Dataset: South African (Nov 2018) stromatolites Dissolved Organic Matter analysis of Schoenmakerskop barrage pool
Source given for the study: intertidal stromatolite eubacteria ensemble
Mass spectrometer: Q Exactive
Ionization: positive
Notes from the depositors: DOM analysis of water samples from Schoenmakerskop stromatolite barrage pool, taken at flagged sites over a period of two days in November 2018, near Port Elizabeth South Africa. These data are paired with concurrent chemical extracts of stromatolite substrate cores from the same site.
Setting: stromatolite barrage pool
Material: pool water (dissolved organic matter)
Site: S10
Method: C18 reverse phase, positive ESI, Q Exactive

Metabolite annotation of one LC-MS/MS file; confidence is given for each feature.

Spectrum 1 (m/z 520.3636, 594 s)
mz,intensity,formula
93.070,15,C7H9+
95.049,14,C6H7O+
95.086,16,C7H11+
105.070,13,C8H9+
107.086,17,C8H11+
109.065,14,C7H9O+
109.101,15,C8H13+
119.086,15,C9H11+
121.101,14,
133.101,16,C10H13+
145.101,14,C11H13+
159.117,14,C12H15+
236.149,13,C10H22NO5+
520.364,100,precursor
Annotation: The ion is C30H50NO6+.

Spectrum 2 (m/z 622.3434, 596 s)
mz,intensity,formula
83.049,100,C5H7O+
87.044,3,
101.060,45,C5H9O2+
169.086,14,C9H13O3+
183.102,21,C10H15O3+
187.097,5,C9H15O4+
201.112,8,C10H17O4+
287.149,3,
301.164,4,
Annotation: C29H52NO13+; most likely C29H48O13 as [M+NH4]+. No structure assigned. Likely class: Carboxylic acids and derivatives.

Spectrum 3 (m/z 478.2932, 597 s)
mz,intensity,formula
81.070,40,C6H9+
93.070,38,C7H9+
95.086,52,C7H11+
99.044,31,C5H7O2+
105.070,32,C8H9+
107.086,45,C8H11+
109.065,29,C7H9O+
109.101,43,C8H13+
119.086,34,C9H11+
121.101,30,
133.101,37,C10H13+
145.101,29,C11H13+
159.117,28,C12H15+
337.274,100,C21H37O3+
Annotation: lysophosphatidylethanolamine; LPE 18:2; C23H44NO7P; [M+H]+.

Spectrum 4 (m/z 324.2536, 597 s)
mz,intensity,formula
81.070,23,C6H9+
93.070,22,C7H9+
95.086,29,C7H11+
107.086,23,C8H11+
109.065,39,C7H9O+
119.086,25,C9H11+
159.081,23,C11H11O+
165.128,93,C11H17O+
261.222,34,C18H29O+ (loss of CH5NO2)
271.170,26,
289.180,48,
289.217,100,C19H29O2+ (loss of H2O + NH3)
306.243,51,C19H32NO2+ (loss of H2O)
307.227,61,C19H31O3+ (loss of NH3)
Annotation: The ion is C19H34NO3+.

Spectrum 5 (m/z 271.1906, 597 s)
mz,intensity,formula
81.070,37,C6H9+
95.086,45,C7H11+
99.044,64,C5H7O2+
109.101,25,C8H13+
119.086,28,C9H11+
121.101,36,
133.101,27,C10H13+
147.117,27,C11H15+
161.133,31,C12H17+
179.143,100,C12H19O+ (loss of C3H8O3)
191.107,32,C12H15O2+ (loss of C3H12O2)
213.128,33,
239.164,44,C14H23O3+ (loss of CH4O)
253.180,24,C15H25O3+ (loss of H2O)
Annotation: C15H27O4+; most likely C15H26O4 as [M+H]+. No structure assigned.

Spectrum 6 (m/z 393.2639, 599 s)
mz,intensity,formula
81.070,24,C6H9+
93.070,22,C7H9+
95.086,29,C7H11+
105.070,18,C8H9+
107.086,33,C8H11+
109.101,25,C8H13+
119.085,21,C9H11+
121.101,21,
133.101,19,C10H13+
145.101,18,C11H13+
163.148,18,C12H19+
191.143,100,C13H19O+
273.221,21,C19H29O+
393.264,32,precursor
Annotation: Tentative composition C23H37O5+.

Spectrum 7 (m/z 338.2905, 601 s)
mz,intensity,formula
85.101,20,C6H13+
89.060,100,
107.070,6,C4H11O3+
133.086,42,
151.097,6,C6H15O4+
177.112,10,
195.123,33,C8H19O5+
215.201,5,
321.264,38,C17H37O5+ (loss of NH3)
Annotation: C17H40NO5+; most likely C17H36O5 as [M+NH4]+. No structure assigned.
Ranked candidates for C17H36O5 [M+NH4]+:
  2-[2-[2-(2-nonoxyethoxy)ethoxy]ethoxy]ethanol, CCCCCCCCCOCCOCCOCCOCCO 0.34
  2-[2-[2-[2-(7-methyloctoxy)ethoxy]ethoxy]ethoxy]ethanol, CC(C)CCCCCCOCCOCCOCCOCCO 0.06
  other 0.60

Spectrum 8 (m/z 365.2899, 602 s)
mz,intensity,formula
85.101,21,C6H13+
89.060,100,C4H9O2+
133.086,43,C6H13O3+
151.097,3,
177.112,7,C8H17O4+
215.201,3,
239.149,9,C10H23O6+
365.291,4,precursor
Annotation: C19H41O6+; most likely C19H40O6 as [M+H]+. No structure assigned.
Ranked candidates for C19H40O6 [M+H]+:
  3,6,9,12,15-Pentaoxatetracosan-1-ol, CCCCCCCCCOCCOCCOCCOCCOCCO 0.44
  CCCCCC(C)CCOCCOCCOCCOCCOCCO 0.06
  CCCCCCC(C)COCCOCCOCCOCCOCCO 0.04
  CC(C)CCCCCCOCCOCCOCCOCCOCCO 0.04
  CCC(C)CCCCCOCCOCCOCCOCCOCCO 0.03
  other 0.39

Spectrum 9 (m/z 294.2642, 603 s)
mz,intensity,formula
81.070,18,C6H9+
85.101,20,C6H13+
89.060,100,
93.070,24,C7H9+
95.086,22,C7H11+
107.086,19,C8H11+
121.101,19,
133.086,31,
133.101,19,C10H13+
139.112,17,C9H15O+
151.097,89,C6H15O4+
248.115,19,
276.110,25,
277.238,21,C15H33O4+ (loss of NH3)
Annotation: The ion is C15H36NO4+. This ion alone may not settle the call.

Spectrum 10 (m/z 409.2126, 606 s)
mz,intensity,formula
83.086,3,
97.101,13,C7H13+
105.034,8,C7H5O+
107.086,4,C8H11+
125.096,26,C8H13O+
143.107,27,C8H15O2+
204.081,4,C15H10N+
232.076,100,C16H10NO+
337.285,11,
Annotation: C24H29N2O4+; most likely C24H25NO4 as [M+NH4]+. No structure assigned.

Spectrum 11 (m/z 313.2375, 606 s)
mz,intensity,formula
81.070,25,C6H9+
93.070,17,C7H9+
95.086,29,C7H11+
99.080,100,C6H11O+
105.070,15,C8H9+
107.086,15,C8H11+
109.101,18,C8H13+
119.086,16,C9H11+
121.101,20,
197.153,58,C12H21O2+
267.233,15,C17H31O2+ (loss of CH2O2)
277.217,34,C18H29O2+ (loss of 2 H2O)
295.171,16,
296.295,17,
Annotation: The ion is C18H33O4+.

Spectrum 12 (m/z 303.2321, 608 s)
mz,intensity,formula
81.070,43,C6H9+
95.086,46,C7H11+
107.086,34,C8H11+
109.101,47,C8H13+
119.086,44,C9H11+
121.101,33,
123.117,37,C9H15+
139.112,37,C9H15O+
151.112,67,C10H15O+
177.127,30,C12H17O+
195.102,41,
213.127,57,
285.221,43,C20H29O+ (loss of H2O)
303.232,100,precursor
Annotation: The ion is C20H31O2+.

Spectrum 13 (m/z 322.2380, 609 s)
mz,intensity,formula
81.070,3,C6H9+
95.086,4,C7H11+
97.029,4,C5H5O2+
107.086,3,C8H11+
109.101,3,C8H13+
111.081,3,C7H11O+
137.060,5,C8H9O2+
192.146,6,
219.138,5,C14H19O2+
220.142,13,
287.200,4,C19H27O2+ (loss of H2O + NH3)
304.232,3,
305.211,36,C19H29O3+ (loss of NH3)
322.239,100,precursor
Annotation: C19H32NO3+; most likely C19H28O3 as [M+NH4]+. No structure assigned.

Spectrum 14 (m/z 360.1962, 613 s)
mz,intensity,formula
81.070,8,C6H9+
93.070,7,C7H9+
95.086,9,C7H11+
105.034,13,C7H5O+
107.086,7,C8H11+
109.065,7,C7H9O+
109.101,8,C8H13+
119.085,5,C9H11+
121.101,7,
145.101,6,C11H13+
204.081,8,C15H10N+
213.128,6,C15H17O+
232.076,100,C16H10NO+
250.086,12,C16H12NO2+
Annotation: The ion is C24H26NO2+. Likely class: Benzene and substituted derivatives.

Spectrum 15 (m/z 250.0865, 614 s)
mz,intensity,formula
81.070,13,
93.070,11,
95.086,16,
105.034,23,C7H5O+
109.101,10,
121.102,11,
149.133,11,
190.131,22,
190.167,11,
204.081,20,C15H10N+ (loss of CH2O2)
218.162,10,
232.076,100,C16H10NO+ (loss of H2O)
232.141,25,
250.087,28,precursor
Annotation: The ion is C16H12NO2+.

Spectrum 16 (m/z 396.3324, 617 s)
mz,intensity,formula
83.086,6,C6H11+
85.101,31,C6H13+
89.060,100,C4H9O2+
107.086,5,C8H11+
109.101,6,C8H13+
133.086,66,C6H13O3+
141.164,5,C10H21+
151.096,5,C6H15O4+
177.112,13,C8H17O4+
229.216,6,
232.076,5,
233.079,9,
239.149,38,C10H23O6+
379.306,38,C20H43O6+ (loss of NH3)
Annotation: C20H46NO6+; most likely C20H42O6 as [M+NH4]+. No structure assigned. Likely class: Organooxygen compounds.
Ranked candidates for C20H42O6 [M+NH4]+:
  2-[2-[2-[2-(2-decoxyethoxy)ethoxy]ethoxy]ethoxy]ethanol, CCCCCCCCCCOCCOCCOCCOCCOCCO 0.52
  CCCCC(C)CCCCOCCOCCOCCOCCOCCO 0.06
  CCCCCCC(C)CCOCCOCCOCCOCCOCCO 0.05
  CC(C)CCCCCCCOCCOCCOCCOCCOCCO 0.04
  CCCCCC(C)CCCOCCOCCOCCOCCOCCO 0.04
  other 0.29

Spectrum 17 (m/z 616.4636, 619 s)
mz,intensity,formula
83.086,4,C6H11+
85.101,25,C6H13+
87.044,9,C4H7O2+
89.060,100,C4H9O2+
95.086,4,
107.086,4,
117.091,8,C6H13O2+
119.086,4,
133.086,59,C6H13O3+
141.164,4,
177.112,21,C8H17O4+
229.216,7,C14H29O2+
273.243,5,C16H33O3+
599.436,6,C30H63O11+ (loss of NH3)
Annotation: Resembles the [M+NH4]+ spectrum of Polidocanol (CCCCCCCCCCCCOCCOCCOCCOCCOCCOCCOCCOCCOCCO, m/z 600.4681); the precursor differs by +O. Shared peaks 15, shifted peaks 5. Formula C30H62O11, [M+NH4]+. The scaffold is a hypothesis.

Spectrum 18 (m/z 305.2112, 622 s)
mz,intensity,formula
81.070,45,C6H9+
93.070,34,C7H9+
95.086,51,C7H11+
105.070,28,C8H9+
107.086,40,C8H11+
109.101,39,C8H13+
119.086,33,C9H11+
121.101,40,
123.117,41,C9H15+
145.101,29,C11H13+
147.117,34,C11H15+
163.112,38,C11H15O+
221.154,100,C14H21O2+ (loss of C5H8O)
305.211,94,precursor
Annotation: Level 3: related to the [M+H]+ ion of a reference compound, CC1=C(CCC(C)CC(=O)O)C2(C)CCCC(C)(C)C2C(=O)C1, with -CH4 (-16.0313 Da). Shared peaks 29, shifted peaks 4. Formula C19H28O3, [M+H]+. The formula is firmer than the structure.

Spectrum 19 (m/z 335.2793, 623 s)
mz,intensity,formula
83.086,7,C6H11+
85.101,23,C6H13+
89.060,100,
97.065,7,C6H9O+
107.070,5,C4H11O3+
133.086,37,
151.096,5,C6H15O4+
159.081,4,
163.112,5,C11H15O+
177.112,7,
195.123,21,C8H19O5+
221.117,5,
233.154,7,
335.279,6,precursor
Annotation: The ion is C18H39O5+.

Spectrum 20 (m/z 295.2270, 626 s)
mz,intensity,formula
81.070,77,C6H9+
83.086,71,C6H11+
93.070,41,C7H9+
95.086,100,C7H11+
97.101,47,C7H13+
107.086,38,C8H11+
109.101,73,C8H13+
111.117,36,C8H15+
121.101,31,
123.117,35,C9H15+
151.112,38,C10H15O+
167.107,43,C10H15O2+
222.121,43,
277.217,87,C18H29O2+ (loss of H2O)
Annotation: The ion is C18H31O3+.

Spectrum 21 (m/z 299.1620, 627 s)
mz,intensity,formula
83.086,42,C6H11+
95.086,39,C7H11+
101.096,49,C6H13O+
133.101,36,C10H13+
135.080,39,C9H11O+
145.101,45,C11H13+
159.117,37,C12H15+
171.117,30,C13H15+
197.133,39,C15H17+
199.073,100,C11H12NaO2+
211.148,38,C16H19+ (loss of CH5NaO3)
253.195,74,
281.190,43,
299.163,49,precursor
Annotation: The ion is C17H24NaO3+. This ion alone may not settle the call.

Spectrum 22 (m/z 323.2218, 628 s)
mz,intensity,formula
81.070,14,C6H9+
85.065,10,C5H9O+
93.070,11,C7H9+
95.086,14,C7H11+
107.086,12,C8H11+
109.101,11,C8H13+
121.101,10,
123.044,9,C7H7O2+
193.122,13,C12H17O2+
221.154,20,C14H21O2+
277.217,12,C18H29O2+ (loss of CH2O2)
295.227,12,
305.212,54,C19H29O3+ (loss of H2O)
323.223,100,precursor
Annotation: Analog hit: 6-Oxocativic acid | CC1=CC(=O)C2C(C)(C)CCCC2(C)C1CCC(C)CC(=O)O | [M+H]+ | delta +1.9793 | +O -CH2. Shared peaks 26, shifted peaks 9. Formula C19H30O4, [M+H]+. Treat the relationship as a lead only.

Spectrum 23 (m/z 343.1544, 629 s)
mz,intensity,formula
81.070,7,C6H9+
93.070,6,C7H9+
95.086,8,C7H11+
105.034,67,C7H5O+
105.070,5,C8H9+
107.086,6,C8H11+
109.101,6,C8H13+
119.086,6,C9H11+
121.101,6,
133.101,6,C10H13+
145.101,5,C11H13+
159.117,5,C12H15+
163.075,100,C10H11O2+
325.216,13,
Annotation: The ion is C20H23O5+. Likely class: Benzene and substituted derivatives.
Ranked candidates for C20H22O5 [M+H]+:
  Di(propylene glycol) dibenzoate, CC(COCC(C)OC(=O)c1ccccc1)OC(=O)c1ccccc1 0.30
  2-(2-benzoyloxypropoxy)propyl benzoate, CC(COC(=O)c1ccccc1)OCC(C)OC(=O)c1ccccc1 0.22
  3-(3-benzoyloxypropoxy)propyl benzoate, O=C(OCCCOCCCOC(=O)c1ccccc1)c1ccccc1 0.12
  2-(1-benzoyloxypropan-2-yloxy)propyl benzoate, CC(COC(=O)c1ccccc1)OC(C)COC(=O)c1ccccc1 0.06
  other 0.30

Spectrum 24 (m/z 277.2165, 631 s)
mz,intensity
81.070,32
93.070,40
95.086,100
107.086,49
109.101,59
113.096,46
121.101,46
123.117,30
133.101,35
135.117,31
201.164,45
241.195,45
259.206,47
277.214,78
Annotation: Unassigned.

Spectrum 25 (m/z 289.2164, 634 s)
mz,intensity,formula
81.070,19,C6H9+
93.070,18,C7H9+
95.086,23,C7H11+
105.070,13,C8H9+
107.086,18,C8H11+
109.101,100,C8H13+
119.086,22,C9H11+
121.101,18,
133.101,28,C10H13+
145.101,17,C11H13+
147.117,14,C11H15+
159.117,17,C12H15+
271.206,15,C19H27O+ (loss of H2O)
289.216,25,precursor
Annotation: The ion is C19H29O2+.

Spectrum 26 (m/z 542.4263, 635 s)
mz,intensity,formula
85.101,15,C6H13+
87.044,5,C4H7O2+
89.060,100,C4H9O2+
117.091,3,C6H13O2+
133.086,67,C6H13O3+
155.179,3,C11H23+
177.112,23,C8H17O4+
221.138,4,C10H21O5+
283.175,4,C12H27O7+
327.201,3,C14H31O8+
371.228,16,C16H35O9+
525.399,6,C27H57O9+ (loss of NH3)
Annotation: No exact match. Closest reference: Polidocanol, CCCCCCCCCCCCOCCOCCOCCOCCOCCOCCOCCOCCOCCO ([M+NH4]+ 600.4681), shifted by -58.0419 (-C3H6O). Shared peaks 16, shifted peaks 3. That gives C27H56O9 ([M+NH4]+). The scaffold is a hypothesis.

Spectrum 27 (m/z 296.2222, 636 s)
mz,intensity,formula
95.086,11,C7H11+
115.075,14,C6H11O2+
121.101,8,
143.070,10,C7H11O3+
177.091,8,
177.164,6,C13H21+
187.148,9,C14H19+
201.164,10,C15H21+ (loss of C2H9NO3)
209.117,8,C12H17O3+ (loss of C5H13N)
229.159,8,C16H21O+ (loss of CH9NO2)
247.169,17,C16H23O2+ (loss of CH7NO)
261.185,8,C17H25O2+ (loss of H2O + NH3)
279.196,100,C17H27O3+ (loss of NH3)
279.223,12,
Annotation: The ion is C17H30NO3+.

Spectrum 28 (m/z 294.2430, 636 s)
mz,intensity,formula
85.065,4,
95.086,18,C7H11+
107.086,5,C8H11+
109.101,4,C8H13+
113.096,16,
121.101,8,
133.101,4,C10H13+
147.117,5,C11H15+
149.096,10,C10H13O+
201.164,9,C15H21+ (loss of C3H11NO2)
207.138,4,C13H19O2+ (loss of C5H13N)
241.195,5,C18H25+ (loss of 2 H2O + NH3)
259.206,8,C18H27O+ (loss of H2O + NH3)
277.216,100,C18H29O2+ (loss of NH3)
Annotation: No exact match. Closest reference: 5-(1,2,4a,5-tetramethyl-7-oxo-3,4,8,8a-tetrahydro-2H-naphthalen-1-yl)-3-methylpentanoic acid, CC1=CC(=O)CC2C1(C)CCC(C)C2(C)CCC(C)CC(=O)O ([M+NH4]+ 338.2690), shifted by -44.0262 (-C2H4O). (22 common, 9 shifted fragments) Likely C18H28O2, observed as [M+NH4]+. Treat the relationship as a lead only.

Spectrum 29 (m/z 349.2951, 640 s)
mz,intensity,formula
85.101,19,C6H13+
89.060,100,
107.070,7,C4H11O3+
133.086,37,
151.097,6,C6H15O4+
177.112,6,
195.123,24,C8H19O5+
349.295,6,precursor
Annotation: C19H41O5+; most likely C19H40O5 as [M+H]+. No structure assigned. Likely class: Organooxygen compounds.
Ranked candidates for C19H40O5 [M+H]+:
  2-[2-[2-(2-undecoxyethoxy)ethoxy]ethoxy]ethanol, CCCCCCCCCCCOCCOCCOCCOCCO 0.43
  2-[2-[2-[2-(3-methyldecoxy)ethoxy]ethoxy]ethoxy]ethanol, CCCCCCCC(C)CCOCCOCCOCCOCCO 0.06
  2-[2-[2-[2-(2-methyldecoxy)ethoxy]ethoxy]ethoxy]ethanol, CCCCCCCCC(C)COCCOCCOCCOCCO 0.05
  2-[2-[2-[2-(9-methyldecoxy)ethoxy]ethoxy]ethoxy]ethanol, CC(C)CCCCCCCCOCCOCCOCCOCCO 0.04
  2-[2-[2-[2-(4-methyldecoxy)ethoxy]ethoxy]ethoxy]ethanol, CCCCCCC(C)CCCOCCOCCOCCOCCO 0.03
  other 0.39

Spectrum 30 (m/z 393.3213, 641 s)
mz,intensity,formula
81.070,7,C6H9+
85.101,16,C6H13+
89.060,100,
95.086,8,C7H11+
105.070,5,C8H9+
107.086,7,C8H11+
109.101,7,C8H13+
119.086,7,C9H11+
121.101,6,
133.086,58,
145.101,5,C11H13+
177.113,10,
195.122,6,C8H19O5+
239.149,20,C10H23O6+
Annotation: C21H45O6+; most likely C21H44O6 as [M+H]+. No structure assigned.
Ranked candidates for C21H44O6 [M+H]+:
  2-[2-[2-[2-(2-undecoxyethoxy)ethoxy]ethoxy]ethoxy]ethanol, CCCCCCCCCCCOCCOCCOCCOCCOCCO 0.51
  CCCCCCCCC(C)COCCOCCOCCOCCOCCO 0.04
  CCCCCCCC(C)CCOCCOCCOCCOCCOCCO 0.03
  CCCCCCC(C)CCCOCCOCCOCCOCCOCCO 0.03
  other 0.39

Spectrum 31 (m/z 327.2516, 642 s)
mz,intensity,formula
81.070,19,C6H9+
93.070,12,C7H9+
95.086,15,C7H11+
99.080,29,C6H11O+
105.070,11,C8H9+
107.086,15,C8H11+
109.101,11,C8H13+
119.086,12,C9H11+
121.101,18,
133.101,17,C10H13+
145.101,13,
171.117,11,
197.153,13,
327.250,100,precursor
Annotation: C17H36NaO4+; most likely C17H36O4 as [M+Na]+. No structure assigned. Likely class: Organooxygen compounds. This ion alone may not settle the call.

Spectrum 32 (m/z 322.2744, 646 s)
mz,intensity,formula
81.070,52,C6H9+
85.065,26,C5H9O+
93.070,37,C7H9+
95.085,63,C7H11+
107.086,37,C8H11+
109.101,21,C8H13+
119.086,23,C9H11+
121.101,66,
123.117,36,C9H15+
133.101,27,C10H13+
149.132,53,C11H17+
151.112,19,C10H15O+
177.164,100,C13H21+
287.237,27,C20H31O+ (loss of H2O + NH3)
Annotation: C20H36NO2+; most likely C20H32O2 as [M+NH4]+. No structure assigned.

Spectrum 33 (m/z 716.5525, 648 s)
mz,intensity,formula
81.070,5,C6H9+
83.086,25,C6H11+
89.060,6,C4H9O2+
99.081,5,C6H11O+
101.096,100,C6H13O+
107.086,5,C8H11+
109.101,5,C8H13+
115.075,7,C6H11O2+
117.091,100,C6H13O2+
133.086,5,C6H13O3+
159.138,48,C9H19O2+
175.133,13,C9H19O3+
217.180,12,C12H25O3+
233.175,12,C12H25O4+
Annotation: C36H78NO12+; most likely C36H74O12 as [M+NH4]+. No structure assigned.
Ranked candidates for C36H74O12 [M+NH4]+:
  CC(O)COC(C)COC(C)COC(C)COC(C)COC(C)COC(C)COC(C)COC(C)COC(C)COC(C)COC(C)C (in silico) 0.10
  other 0.90
